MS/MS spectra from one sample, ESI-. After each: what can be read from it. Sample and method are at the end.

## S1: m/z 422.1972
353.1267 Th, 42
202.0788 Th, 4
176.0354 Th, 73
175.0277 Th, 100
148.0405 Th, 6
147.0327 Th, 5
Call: Ion formula C25H28NO5-; adduct and structure open.
Peak formulas, by exact mass: 148.0405 C8H6NO2- | 175.0277 C9H5NO3-• | 176.0354 C9H6NO3- | 353.1267 C20H19NO5-•

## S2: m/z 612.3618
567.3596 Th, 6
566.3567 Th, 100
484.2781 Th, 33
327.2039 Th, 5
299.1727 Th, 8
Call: Ion formula C29H50N5O9-; adduct and structure open. Likely class: Peptidomimetics.
Peak formulas, by exact mass: 299.1727 C13H23N4O4- | 327.2039 C15H27N4O4- | 484.2781 C22H38N5O7- | 566.3567 C28H48N5O7- (loss of CH2O2)

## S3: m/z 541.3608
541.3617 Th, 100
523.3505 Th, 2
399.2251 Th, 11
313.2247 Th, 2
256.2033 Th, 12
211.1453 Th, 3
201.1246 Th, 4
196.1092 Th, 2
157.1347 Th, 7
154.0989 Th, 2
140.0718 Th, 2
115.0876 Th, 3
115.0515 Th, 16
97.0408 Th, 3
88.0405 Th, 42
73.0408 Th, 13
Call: Likely formula C27H50N4O7 ([M-H]-, ion C27H49N4O7-).
Peak formulas, by exact mass: 73.0408 C2H5N2O- | 88.0405 C3H6NO2- | 97.0408 C4H5N2O- | 115.0515 C4H7N2O2- | 115.0876 C5H11N2O- | 140.0718 C7H10NO2- | 154.0989 C7H12N3O- | 157.1347 C8H17N2O- | 196.1092 C9H14N3O2- | 201.1246 C9H17N2O3- | 211.1453 C11H19N2O2- | 256.2033 C13H26N3O2- | 313.2247 C15H29N4O3- | 399.2251 C18H31N4O6- | 523.3505 C27H47N4O6- (loss of H2O) | 541.3617 C27H49N4O7- precursor

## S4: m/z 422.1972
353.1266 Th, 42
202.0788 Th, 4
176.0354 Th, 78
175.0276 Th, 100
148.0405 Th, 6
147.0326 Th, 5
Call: Ion formula C25H28NO5-; adduct and structure open.
Peak formulas, by exact mass: 148.0405 C8H6NO2- | 175.0276 C9H5NO3-• | 176.0354 C9H6NO3- | 353.1266 C20H19NO5-•

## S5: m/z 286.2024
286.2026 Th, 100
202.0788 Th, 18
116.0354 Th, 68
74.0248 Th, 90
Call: Likely formula C15H29NO4 ([M-H]-, ion C15H28NO4-).
Peak formulas, by exact mass: 74.0248 C2H4NO2- | 116.0354 C4H6NO3- | 286.2026 C15H28NO4- precursor

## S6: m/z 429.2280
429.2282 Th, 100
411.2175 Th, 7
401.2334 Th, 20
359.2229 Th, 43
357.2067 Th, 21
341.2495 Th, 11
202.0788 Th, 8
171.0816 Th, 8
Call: Ion formula C25H33O6-; adduct and structure open.
Peak formulas, by exact mass: 171.0816 C12H11O- | 341.2495 C23H33O2- (loss of C2O4) | 357.2067 C22H29O4- (loss of C3H4O2) | 359.2229 C22H31O4- (loss of C3H2O2) | 401.2334 C24H33O5- (loss of CO) | 411.2175 C25H31O5- (loss of H2O) | 429.2282 C25H33O6- precursor

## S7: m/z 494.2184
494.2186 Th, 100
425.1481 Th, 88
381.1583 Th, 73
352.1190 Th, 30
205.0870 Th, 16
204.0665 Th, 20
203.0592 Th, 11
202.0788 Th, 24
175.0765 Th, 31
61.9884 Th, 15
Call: Ion formula C28H32NO7-; adduct and structure open.
Peak formulas, by exact mass: 175.0765 C11H11O2- | 203.0592 C11H9NO3-• | 204.0665 C11H10NO3- | 205.0870 C12H13O3- | 352.1190 C20H18NO5- | 381.1583 C22H23NO5-• | 425.1481 C23H23NO7-• | 494.2186 C28H32NO7- precursor

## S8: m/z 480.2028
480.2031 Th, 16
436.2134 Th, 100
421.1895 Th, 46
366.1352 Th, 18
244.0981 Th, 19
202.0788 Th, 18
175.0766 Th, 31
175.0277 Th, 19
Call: Likely formula C27H31NO7 ([M-H]-, ion C27H30NO7-).
Peak formulas, by exact mass: 175.0277 C9H5NO3-• | 175.0766 C11H11O2- | 244.0981 C14H14NO3- | 366.1352 C21H20NO5- | 421.1895 C25H27NO5-• | 436.2134 C26H30NO5- (loss of CO2) | 480.2031 C27H30NO7- precursor

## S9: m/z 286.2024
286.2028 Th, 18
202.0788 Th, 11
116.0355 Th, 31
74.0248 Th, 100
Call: Likely formula C15H29NO4 ([M-H]-, ion C15H28NO4-).
Peak formulas, by exact mass: 74.0248 C2H4NO2- | 116.0355 C4H6NO3- | 286.2028 C15H28NO4- precursor

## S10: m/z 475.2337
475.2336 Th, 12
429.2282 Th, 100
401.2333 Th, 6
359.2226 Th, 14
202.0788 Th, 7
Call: Ion formula C26H35O8-; adduct and structure open.
Peak formulas, by exact mass: 359.2226 C22H31O4- | 401.2333 C24H33O5- (loss of C2H2O3) | 429.2282 C25H33O6- (loss of CH2O2) | 475.2336 C26H35O8- precursor

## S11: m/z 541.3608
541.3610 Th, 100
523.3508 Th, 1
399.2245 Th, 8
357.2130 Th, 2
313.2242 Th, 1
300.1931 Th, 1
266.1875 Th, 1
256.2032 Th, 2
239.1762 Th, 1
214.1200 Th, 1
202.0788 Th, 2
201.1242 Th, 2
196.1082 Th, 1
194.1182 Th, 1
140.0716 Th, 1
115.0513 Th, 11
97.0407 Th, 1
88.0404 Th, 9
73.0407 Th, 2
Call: Likely formula C27H50N4O7 ([M-H]-, ion C27H49N4O7-).
Peak formulas, by exact mass: 73.0407 C2H5N2O- | 88.0404 C3H6NO2- | 97.0407 C4H5N2O- | 115.0513 C4H7N2O2- | 140.0716 C7H10NO2- | 194.1182 C11H16NO2- | 196.1082 C9H14N3O2- | 201.1242 C9H17N2O3- | 214.1200 C9H16N3O3- | 239.1762 C13H23N2O2- | 256.2032 C13H26N3O2- | 266.1875 C14H24N3O2- | 300.1931 C14H26N3O4- | 313.2242 C15H29N4O3- | 399.2245 C18H31N4O6- | 523.3508 C27H47N4O6- (loss of H2O) | 541.3610 C27H49N4O7- precursor

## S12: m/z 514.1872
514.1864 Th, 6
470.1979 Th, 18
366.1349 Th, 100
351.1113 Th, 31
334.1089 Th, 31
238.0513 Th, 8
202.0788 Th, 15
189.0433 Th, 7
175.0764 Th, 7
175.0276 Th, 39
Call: Likely formula C30H29NO7 ([M-H]-, ion C30H28NO7-).
Peak formulas, by exact mass: 175.0276 C9H5NO3-• | 175.0764 C11H11O2- | 238.0513 C14H8NO3- | 334.1089 C20H16NO4- | 351.1113 C20H17NO5-• | 366.1349 C21H20NO5- | 470.1979 C29H28NO5- (loss of CO2) | 514.1864 C30H28NO7- precursor

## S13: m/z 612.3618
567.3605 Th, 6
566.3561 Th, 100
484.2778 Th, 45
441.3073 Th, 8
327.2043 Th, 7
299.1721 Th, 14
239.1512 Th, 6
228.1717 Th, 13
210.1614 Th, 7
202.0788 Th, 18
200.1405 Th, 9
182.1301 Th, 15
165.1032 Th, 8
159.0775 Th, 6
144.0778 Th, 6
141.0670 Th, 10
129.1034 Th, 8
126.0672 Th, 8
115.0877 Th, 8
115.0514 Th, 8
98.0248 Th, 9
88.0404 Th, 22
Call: Ion formula C29H50N5O9-; adduct and structure open.
Peak formulas, by exact mass: 88.0404 C3H6NO2- | 98.0248 C4H4NO2- | 115.0514 C4H7N2O2- | 115.0877 C5H11N2O- | 126.0672 C5H8N3O- | 129.1034 C6H13N2O- | 141.0670 C6H9N2O2- | 144.0778 C5H10N3O2- | 159.0775 C6H11N2O3- | 165.1032 C9H13N2O- | 182.1301 C9H16N3O- | 200.1405 C9H18N3O2- | 210.1614 C11H20N3O- | 228.1717 C11H22N3O2- | 239.1512 C11H19N4O2- | 327.2043 C15H27N4O4- | 484.2778 C22H38N5O7- | 566.3561 C28H48N5O7- (loss of CH2O2)

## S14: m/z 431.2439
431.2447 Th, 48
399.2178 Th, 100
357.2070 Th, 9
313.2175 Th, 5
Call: Likely formula C25H36O6 ([M-H]-, ion C25H35O6-).
Peak formulas, by exact mass: 313.2175 C21H29O2- | 357.2070 C22H29O4- (loss of C3H6O2) | 399.2178 C24H31O5- (loss of CH4O) | 431.2447 C25H35O6- precursor

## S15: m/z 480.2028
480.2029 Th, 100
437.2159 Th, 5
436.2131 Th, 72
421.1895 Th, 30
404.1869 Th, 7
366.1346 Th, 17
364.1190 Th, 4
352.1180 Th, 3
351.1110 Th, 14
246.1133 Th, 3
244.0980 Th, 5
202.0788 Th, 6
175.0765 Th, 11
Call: Likely formula C27H31NO7 ([M-H]-, ion C27H30NO7-).
Peak formulas, by exact mass: 175.0765 C11H11O2- | 244.0980 C14H14NO3- | 246.1133 C14H16NO3- | 351.1110 C20H17NO5-• | 364.1190 C21H18NO5- | 366.1346 C21H20NO5- | 404.1869 C25H26NO4- (loss of C2H4O3) | 421.1895 C25H27NO5-• | 436.2131 C26H30NO5- (loss of CO2) | 480.2029 C27H30NO7- precursor

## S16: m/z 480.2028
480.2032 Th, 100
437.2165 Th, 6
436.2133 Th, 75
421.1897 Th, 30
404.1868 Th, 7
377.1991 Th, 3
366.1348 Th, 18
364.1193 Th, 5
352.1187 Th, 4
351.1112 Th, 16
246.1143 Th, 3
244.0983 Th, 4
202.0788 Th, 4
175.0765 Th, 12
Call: Likely formula C27H31NO7 ([M-H]-, ion C27H30NO7-).
Peak formulas, by exact mass: 175.0765 C11H11O2- | 244.0983 C14H14NO3- | 246.1143 C14H16NO3- | 351.1112 C20H17NO5-• | 352.1187 C20H18NO5- | 364.1193 C21H18NO5- | 366.1348 C21H20NO5- | 404.1868 C25H26NO4- (loss of C2H4O3) | 421.1897 C25H27NO5-• | 436.2133 C26H30NO5- (loss of CO2) | 480.2032 C27H30NO7- precursor

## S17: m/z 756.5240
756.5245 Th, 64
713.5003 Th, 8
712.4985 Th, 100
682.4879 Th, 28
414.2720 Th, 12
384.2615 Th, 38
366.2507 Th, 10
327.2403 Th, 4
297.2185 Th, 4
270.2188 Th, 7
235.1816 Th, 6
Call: Ion formula C37H70N7O9-; adduct and structure open.
Peak formulas, by exact mass: 235.1816 C14H23N2O- | 270.2188 C14H28N3O2- | 297.2185 C16H29N2O3- | 327.2403 C16H31N4O3- | 384.2615 C18H34N5O4- | 682.4879 C34H64N7O7- (loss of C3H6O2) | 712.4985 C35H66N7O8- (loss of C2H4O) | 756.5245 C37H70N7O9- precursor

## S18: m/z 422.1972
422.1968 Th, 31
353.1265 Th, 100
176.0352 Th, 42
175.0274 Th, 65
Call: Ion formula C25H28NO5-; adduct and structure open.
Peak formulas, by exact mass: 175.0274 C9H5NO3-• | 176.0352 C9H6NO3- | 353.1265 C20H19NO5-• | 422.1968 C25H28NO5- precursor

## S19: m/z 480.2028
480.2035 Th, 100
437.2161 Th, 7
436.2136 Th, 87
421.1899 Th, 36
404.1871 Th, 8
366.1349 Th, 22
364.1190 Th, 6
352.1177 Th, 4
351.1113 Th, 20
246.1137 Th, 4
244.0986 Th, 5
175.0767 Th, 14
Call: Likely formula C27H31NO7 ([M-H]-, ion C27H30NO7-).
Peak formulas, by exact mass: 175.0767 C11H11O2- | 244.0986 C14H14NO3- | 246.1137 C14H16NO3- | 351.1113 C20H17NO5-• | 364.1190 C21H18NO5- | 366.1349 C21H20NO5- | 404.1871 C25H26NO4- (loss of C2H4O3) | 421.1899 C25H27NO5-• | 436.2136 C26H30NO5- (loss of CO2) | 480.2035 C27H30NO7- precursor

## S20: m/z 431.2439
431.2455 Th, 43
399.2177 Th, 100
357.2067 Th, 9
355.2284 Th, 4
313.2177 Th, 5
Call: Likely formula C25H36O6 ([M-H]-, ion C25H35O6-).
Peak formulas, by exact mass: 313.2177 C21H29O2- | 355.2284 C23H31O3- (loss of C2H4O3) | 357.2067 C22H29O4- (loss of C3H6O2) | 399.2177 C24H31O5- (loss of CH4O) | 431.2455 C25H35O6- precursor
